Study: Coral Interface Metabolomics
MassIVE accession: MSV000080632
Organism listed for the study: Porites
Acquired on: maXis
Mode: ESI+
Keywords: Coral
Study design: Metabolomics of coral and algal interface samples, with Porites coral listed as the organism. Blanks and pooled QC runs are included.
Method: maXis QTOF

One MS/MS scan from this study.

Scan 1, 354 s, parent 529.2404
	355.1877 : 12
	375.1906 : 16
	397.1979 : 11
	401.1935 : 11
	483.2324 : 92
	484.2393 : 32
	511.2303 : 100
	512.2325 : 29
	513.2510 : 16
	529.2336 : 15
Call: Ion C23H30FN10O4+; neutral C23H29FN10O4, RDBE 14; structure open.
Assigned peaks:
- m/z 511.2303 C23H28FN10O3+ (loss of H2O)
- m/z 484.2393 C22H30N9O4+ (loss of CFN)
- m/z 483.2324 C22H29N9O4+•
